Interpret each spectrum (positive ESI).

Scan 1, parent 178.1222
- Faint, <5%: 59.073	120.052
- Moderate, 5-25%: 58.066 [C3H8N+]	91.054 [C7H7+]
- Intense, >25%: 119.049 [C8H7O+]	178.123 [precursor]
Identity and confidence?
The ion is C11H16NO+. It comes off at 3.2 min.
Possible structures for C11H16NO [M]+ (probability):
34% (3-formylphenyl)methyl-trimethylazanium, C[N+](C)(C)Cc1cccc(C=O)c1
27% (2-formylphenyl)methyl-trimethylazanium, C[N+](C)(C)Cc1ccccc1C=O
16% trimethyl(phenacyl)azanium, C[N+](C)(C)CC(=O)c1ccccc1
4% (4-formylphenyl)methyl-trimethylazanium, C[N+](C)(C)Cc1ccc(C=O)cc1
19% not listed

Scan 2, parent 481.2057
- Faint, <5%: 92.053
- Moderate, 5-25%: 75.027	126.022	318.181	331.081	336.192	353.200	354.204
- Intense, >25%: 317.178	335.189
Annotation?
No confident match or formula. It comes off at 4.2 min.

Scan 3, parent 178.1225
- Faint, <5%: 59.073	120.052	145.028
- Moderate, 5-25%: 58.066 [C3H8N+]	91.054 [C7H7+]
- Intense, >25%: 119.049 [C8H7O+]	178.123 [precursor]
Which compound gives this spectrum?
The ion is C11H16NO+. It comes off at 3.8 min.
Possible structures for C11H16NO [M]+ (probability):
34% (3-formylphenyl)methyl-trimethylazanium, C[N+](C)(C)Cc1cccc(C=O)c1
27% (2-formylphenyl)methyl-trimethylazanium, C[N+](C)(C)Cc1ccccc1C=O
16% trimethyl(phenacyl)azanium, C[N+](C)(C)CC(=O)c1ccccc1
4% (4-formylphenyl)methyl-trimethylazanium, C[N+](C)(C)Cc1ccc(C=O)cc1
19% not listed

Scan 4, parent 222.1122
- Faint, <5%: 59.073	81.070 [C6H9+]	95.085 [C7H11+]	107.086 [C8H11+]	131.049 [C9H7O+]	133.065 [C9H9O+]	163.076 [C10H11O2+]
- Moderate, 5-25%: 84.081 [C5H10N+]	91.054 [C7H7+]	135.044 [C8H7O2+]	163.039 [C9H7O3+]	176.981	199.997
- Intense, >25%: 58.066 [C3H8N+]	90.977	119.049 [C8H7O+]	178.122 [C11H16NO+]	222.113 [precursor]
Annotation?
The ion is C12H16NO3+. It comes off at 3.4 min.
Possible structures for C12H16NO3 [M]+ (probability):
9% C[N+](C)(C)CC(=O)c1ccc(C(=O)O)cc1 (in silico)
7% C[N+](C)(C)C(C(=O)O)C(=O)c1ccccc1 (in silico)
84% not listed

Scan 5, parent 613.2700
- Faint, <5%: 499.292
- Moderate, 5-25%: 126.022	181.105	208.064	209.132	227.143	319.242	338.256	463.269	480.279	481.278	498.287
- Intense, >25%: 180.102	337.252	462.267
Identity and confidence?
Not annotated. It comes off at 3.8 min.

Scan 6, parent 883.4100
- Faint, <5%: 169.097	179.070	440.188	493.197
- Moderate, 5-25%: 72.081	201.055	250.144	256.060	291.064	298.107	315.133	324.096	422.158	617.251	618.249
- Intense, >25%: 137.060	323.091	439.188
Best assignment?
No annotation. It comes off at 3.3 min.

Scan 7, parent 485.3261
- Moderate, 5-25%: 185.133 [C14H17+]
- Intense, >25%: 95.086 [C7H11+]	107.085 [C8H11+]	109.101 [C8H13+]	119.086 [C9H11+]	121.101 [C9H13+]	133.101 [C10H13+]	135.117 [C10H15+]	147.117 [C11H15+]	159.117 [C12H15+]	161.132 [C12H17+]	163.148 [C12H19+]	173.133 [C13H17+]	187.148 [C14H19+]	189.164 [C14H21+]	201.164 [C15H21+]	207.175	467.316 [C30H43O4+]
Best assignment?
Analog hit: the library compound | C=C(C)C1CCC2(C(=O)O)CCC3(C)C(CCC4C5(C)CCC(=O)C(C)(C)C5C(O)CC43C)C12 | [M+H]+ | delta +13.9793 | +O -H2. 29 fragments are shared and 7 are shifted. Ion C30H45O5+, neutral C30H44O5. The link is tentative. It comes off at 3.9 min.

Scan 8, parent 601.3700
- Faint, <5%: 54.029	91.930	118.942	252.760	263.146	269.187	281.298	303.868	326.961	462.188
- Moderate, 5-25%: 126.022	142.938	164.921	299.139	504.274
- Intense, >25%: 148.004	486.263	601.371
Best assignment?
No confident match or formula. It comes off at 3.6 min.

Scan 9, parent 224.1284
- Faint, <5%: 60.081 [C3H10N+]	119.050 [C8H7O+]	131.974
- Moderate, 5-25%: 58.066 [C3H8N+]	79.054 [C6H7+]	113.964	121.065 [C8H9O+]	124.087	125.071	141.958	155.975	156.983	159.969	177.956	200.973
- Intense, >25%: 93.070 [C7H9+]	165.055 [C9H9O3+]	224.129 [precursor]
Which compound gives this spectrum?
The ion is C12H18NO3+. It comes off at 4.1 min.

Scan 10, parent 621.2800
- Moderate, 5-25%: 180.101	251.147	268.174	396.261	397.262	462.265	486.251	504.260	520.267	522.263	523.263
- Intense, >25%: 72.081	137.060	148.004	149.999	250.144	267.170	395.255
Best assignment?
No confident match or formula. It comes off at 3.0 min.

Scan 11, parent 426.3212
- Faint, <5%: 107.085 [C8H11+]	133.101 [C10H13+]	145.101 [C11H13+]	199.148 [C15H19+]	213.164 [C16H21+]	227.179 [C17H23+]	245.154	247.169	261.184
- Moderate, 5-25%: 159.117 [C12H15+]	337.252 [C24H33O+]	374.277
- Intense, >25%: 355.263 [C24H35O2+]	356.267	373.274 [C24H37O3+]
What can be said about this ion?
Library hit: cholic acid; C24H40O5; [M+NH4]+; CC(CCC(=O)O)C1CCC2C3C(O)CC4CC(O)CCC4(C)C3CC(O)C12C. It comes off at 4.1 min.

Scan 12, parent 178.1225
- Faint, <5%: 59.073	120.052
- Moderate, 5-25%: 58.066 [C3H8N+]	91.054 [C7H7+]
- Intense, >25%: 119.049 [C8H7O+]	178.123 [precursor]
Identity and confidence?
The ion is C11H16NO+. It comes off at 3.4 min.
Possible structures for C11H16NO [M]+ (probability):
18% (3-formylphenyl)methyl-trimethylazanium, C[N+](C)(C)Cc1cccc(C=O)c1
18% (2-formylphenyl)methyl-trimethylazanium, C[N+](C)(C)Cc1ccccc1C=O
16% trimethyl(phenacyl)azanium, C[N+](C)(C)CC(=O)c1ccccc1
4% (4-formylphenyl)methyl-trimethylazanium, C[N+](C)(C)Cc1ccc(C=O)cc1
44% not listed

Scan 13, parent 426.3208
- Faint, <5%: 81.070 [C6H9+]	135.117 [C10H15+]	145.101	187.147	199.148 [C15H19+]	227.179	245.154	319.241
- Moderate, 5-25%: 86.096	95.085 [C7H11+]	107.085 [C8H11+]	159.117 [C12H15+]	213.163 [C16H21+]	337.253 [C24H33O+]	374.276
- Intense, >25%: 355.263 [C24H35O2+]	356.266	373.274 [C24H37O3+]
Which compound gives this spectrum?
The ion is C24H44NO5+. It comes off at 3.7 min.

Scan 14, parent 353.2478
- Moderate, 5-25%: 81.070 [C6H9+]	91.926	95.086 [C7H11+]	105.070 [C8H9+]	109.101 [C8H13+]	119.086 [C9H11+]	133.101 [C10H13+]	143.085 [C11H11+]	145.102 [C11H13+]	157.101 [C12H13+]	159.117 [C12H15+]	183.117 [C14H15+]	211.148 [C16H19+]	225.164 [C17H21+]	271.168 [C18H23O2+]	297.185 [C20H25O2+]	335.236 [C24H31O+]
- Intense, >25%: 353.248 [precursor]
What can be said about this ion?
The ion is C24H33O2+. May be an in-source fragment. It comes off at 3.4 min.

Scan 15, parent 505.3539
- Moderate, 5-25%: 81.070 [C6H9+]	95.085 [C7H11+]	107.086 [C8H11+]	119.086 [C9H11+]	145.101 [C11H13+]	148.004	159.117 [C12H15+]	161.133 [C12H17+]	173.133 [C13H17+]	177.164 [C13H21+]	187.148 [C14H19+]	189.164 [C14H21+]	199.148 [C15H19+]	201.163 [C15H21+]
- Intense, >25%: 217.159 [C15H21O+]	235.169 [C15H23O2+]	355.263 [C24H35O2+]	373.274 [C24H37O3+]
What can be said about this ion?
The ion is C30H49O6+. It comes off at 3.7 min.

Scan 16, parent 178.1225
- Faint, <5%: 59.073	120.052
- Moderate, 5-25%: 58.066 [C3H8N+]	91.054 [C7H7+]
- Intense, >25%: 119.049 [C8H7O+]	178.123 [precursor]
Best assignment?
The ion is C11H16NO+. Likely class: Benzene and substituted derivatives. It comes off at 3.9 min.
Possible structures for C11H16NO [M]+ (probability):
34% (3-formylphenyl)methyl-trimethylazanium, C[N+](C)(C)Cc1cccc(C=O)c1
27% (2-formylphenyl)methyl-trimethylazanium, C[N+](C)(C)Cc1ccccc1C=O
16% trimethyl(phenacyl)azanium, C[N+](C)(C)CC(=O)c1ccccc1
4% (4-formylphenyl)methyl-trimethylazanium, C[N+](C)(C)Cc1ccc(C=O)cc1
19% not listed

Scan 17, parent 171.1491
- Faint, <5%: 55.055 [C4H7+]	128.143
- Moderate, 5-25%: 72.081 [C4H10N+]	83.086 [C6H11+]	101.115	106.963	107.950	113.107 [C6H13N2+]	130.967	143.150
- Intense, >25%: 72.045 [C3H6NO+]	88.953	89.071 [C3H9N2O+]	100.112 [C6H14N+]	130.061	142.146	148.977	171.149 [precursor]
Annotation?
Likely formula C9H18N2O ([M+H]+, ion C9H19N2O+). It comes off at 4.1 min.

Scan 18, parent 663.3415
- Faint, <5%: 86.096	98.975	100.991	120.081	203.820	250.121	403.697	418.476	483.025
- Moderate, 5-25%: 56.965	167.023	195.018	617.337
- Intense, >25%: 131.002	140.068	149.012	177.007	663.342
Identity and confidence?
No confident match or formula. It comes off at 3.3 min.

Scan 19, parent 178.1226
- Faint, <5%: 59.073	120.052
- Moderate, 5-25%: 58.066 [C3H8N+]	91.054 [C7H7+]
- Intense, >25%: 119.049 [C8H7O+]	178.123 [precursor]
Which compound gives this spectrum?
The ion is C11H16NO+. Likely class: Benzene and substituted derivatives. It comes off at 4.1 min.
Possible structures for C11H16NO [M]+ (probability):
34% (3-formylphenyl)methyl-trimethylazanium, C[N+](C)(C)Cc1cccc(C=O)c1
27% (2-formylphenyl)methyl-trimethylazanium, C[N+](C)(C)Cc1ccccc1C=O
16% trimethyl(phenacyl)azanium, C[N+](C)(C)CC(=O)c1ccccc1
4% (4-formylphenyl)methyl-trimethylazanium, C[N+](C)(C)Cc1ccc(C=O)cc1
19% not listed

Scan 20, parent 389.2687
- Moderate, 5-25%: 95.086 [C7H11+]	107.085 [C8H11+]	109.101 [C8H13+]	119.086 [C9H11+]	133.101 [C10H13+]	145.101 [C11H13+]	157.101 [C12H13+]	159.117 [C12H15+]	197.132 [C15H17+]	211.148 [C16H19+]	317.226 [C24H29+]	336.240	372.261	389.269 [precursor]
- Intense, >25%: 335.237 [C24H31O+]	353.248 [C24H33O2+]	354.248	371.258 [C24H35O3+]
What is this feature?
The ion is C24H37O4+. It comes off at 3.4 min.

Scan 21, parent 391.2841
- Moderate, 5-25%: 57.070 [C4H9+]	71.086 [C5H11+]	81.070 [C6H9+]	109.101 [C8H13+]	135.117 [C10H15+]	145.101 [C11H13+]	147.117 [C11H15+]	150.027	161.133 [C12H17+]	167.034 [C8H7O4+]	173.133 [C13H17+]	199.148 [C15H19+]	337.252 [C24H33O+]	356.267	373.273 [C24H37O3+]
- Intense, >25%: 149.023 [C8H5O3+]	159.117 [C12H15+]	355.263 [C24H35O2+]
Best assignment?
The ion is C24H39O4+. It comes off at 4.0 min.

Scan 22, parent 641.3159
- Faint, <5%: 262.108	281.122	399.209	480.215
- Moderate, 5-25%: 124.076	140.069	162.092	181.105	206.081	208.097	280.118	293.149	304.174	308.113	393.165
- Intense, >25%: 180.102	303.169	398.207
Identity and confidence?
No annotation. It comes off at 3.7 min.

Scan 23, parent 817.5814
- Faint, <5%: 135.117 [C10H15+]
- Moderate, 5-25%: 81.070 [C6H9+]	105.070 [C8H9+]	133.101 [C10H13+]	145.101 [C11H13+]	147.117 [C11H15+]	159.117 [C12H15+]	161.132 [C12H17+]	173.133 [C13H17+]	199.148 [C15H19+]	213.164 [C16H21+]	319.242 [C24H31+]	337.252 [C24H33O+]	356.267	374.277	391.284 [C24H39O4+]
- Intense, >25%: 355.263 [C24H35O2+]	373.274 [C24H37O3+]
Which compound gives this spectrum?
The ion is C48H81O10+. It comes off at 4.1 min.
Possible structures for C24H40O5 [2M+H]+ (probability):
30% Muricholic acid, CC(CCC(=O)O)C1CCC2C3C(O)C(O)C4CC(O)CCC4(C)C3CCC12C
70% not listed

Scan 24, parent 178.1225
- Faint, <5%: 120.052
- Moderate, 5-25%: 58.066 [C3H8N+]	91.054 [C7H7+]
- Intense, >25%: 119.049 [C8H7O+]	178.123 [precursor]
What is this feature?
The ion is C11H16NO+. It comes off at 3.6 min.
Possible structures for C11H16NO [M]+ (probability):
34% (3-formylphenyl)methyl-trimethylazanium, C[N+](C)(C)Cc1cccc(C=O)c1
27% (2-formylphenyl)methyl-trimethylazanium, C[N+](C)(C)Cc1ccccc1C=O
16% trimethyl(phenacyl)azanium, C[N+](C)(C)CC(=O)c1ccccc1
4% (4-formylphenyl)methyl-trimethylazanium, C[N+](C)(C)Cc1ccc(C=O)cc1
19% not listed

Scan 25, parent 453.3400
- Moderate, 5-25%: 81.070 [C6H9+]	199.148 [C15H19+]
- Intense, >25%: 95.086 [C7H11+]	107.086 [C8H11+]	119.086 [C9H11+]	121.101 [C9H13+]	133.101 [C10H13+]	145.101 [C11H13+]	159.117 [C12H15+]	173.132 [C13H17+]	175.148 [C13H19+]	177.164 [C13H21+]	187.148 [C14H19+]	189.164 [C14H21+]	201.164 [C15H21+]	203.179 [C15H23+]	205.159 [C14H21O+]	407.331 [C29H43O+]
Which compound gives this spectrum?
The ion is C30H45O3+. Likely class: Prenol lipids. It comes off at 3.9 min.

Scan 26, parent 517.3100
- Intense, >25%: 95.086 [C7H11+]	107.085 [C8H11+]	109.101 [C8H13+]	119.085 [C9H11+]	121.101 [C9H13+]	145.101 [C11H13+]	147.117 [C11H15+]	159.116 [C12H15+]	161.133 [C12H17+]	173.133 [C13H17+]	175.148 [C13H19+]	183.117 [C14H15+]	185.133 [C14H17+]	187.148 [C14H19+]	189.163 [C14H21+]	221.154 [C14H21O2+]	453.302 [C29H41O4+]	464.285
Which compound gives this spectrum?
Likely formula C30H44O7 ([M+H]+, ion C30H45O7+). It comes off at 3.9 min.

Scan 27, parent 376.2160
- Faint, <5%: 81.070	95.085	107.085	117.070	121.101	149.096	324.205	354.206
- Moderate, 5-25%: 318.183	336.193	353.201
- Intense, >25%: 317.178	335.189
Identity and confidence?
Unknown. It comes off at 4.2 min.

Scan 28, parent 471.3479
- Moderate, 5-25%: 133.101 [C10H13+]	425.343 [C29H45O2+]
- Intense, >25%: 95.086 [C7H11+]	107.086 [C8H11+]	109.101 [C8H13+]	119.086 [C9H11+]	121.101 [C9H13+]	145.101 [C11H13+]	159.117 [C12H15+]	173.132 [C13H17+]	175.148 [C13H19+]	177.164 [C13H21+]	187.148 [C14H19+]	189.164 [C14H21+]	201.164 [C15H21+]	203.180 [C15H23+]	205.159 [C14H21O+]	407.331 [C29H43O+]
Which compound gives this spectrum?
The ion is C30H47O4+. Likely class: Prenol lipids. It comes off at 4.2 min.
Possible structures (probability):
30% euscaphic acid, CC1CCC2(C(=O)O)CCC3(C)C(=CCC4C5(C)CC(O)C(O)C(C)(C)C5CCC43C)C2C1(C)O as [M+H-H2O]+
4% Goreishic acid I, CC1=C2C3=CCC4C5(C)CC(O)C(O)C(C)(C)C5CCC4(C)C3(C)CCC2(C(=O)O)CCC1C as [M+H]+
3% 3-Oxopomolic acid, CC1CCC2(C(=O)O)CCC3(C)C(=CCC4C5(C)CCC(=O)C(C)(C)C5CCC43C)C2C1(C)O as [M+H]+
63% not listed

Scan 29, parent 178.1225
- Faint, <5%: 59.073	120.052
- Moderate, 5-25%: 58.066 [C3H8N+]	91.054 [C7H7+]
- Intense, >25%: 119.049 [C8H7O+]	178.123 [precursor]
What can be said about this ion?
The ion is C11H16NO+. It comes off at 4.3 min.
Possible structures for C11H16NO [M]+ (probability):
34% (3-formylphenyl)methyl-trimethylazanium, C[N+](C)(C)Cc1cccc(C=O)c1
27% (2-formylphenyl)methyl-trimethylazanium, C[N+](C)(C)Cc1ccccc1C=O
16% trimethyl(phenacyl)azanium, C[N+](C)(C)CC(=O)c1ccccc1
4% (4-formylphenyl)methyl-trimethylazanium, C[N+](C)(C)Cc1ccc(C=O)cc1
19% not listed

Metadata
Source: Mus musculus
Mass spectrometer: Q Exactive
Preparation in this study: Fecal samples extracted and analysed by C18 reversed-phase UHPLC on a Thermo Q Exactive, positive-mode LC-MS/MS.
Material: feces
Time: before sleep disruption
Medium: high-fat diet
Treatment: sleep disruption
Strain: C57BL/6N
Method: C18 RP UHPLC, Q Exactive, positive mode
Latitude and longitude as deposited: 42.06 N, 87.67 W
Title: ONR MouseStudy
Tags: Sleep Disruption
MassIVE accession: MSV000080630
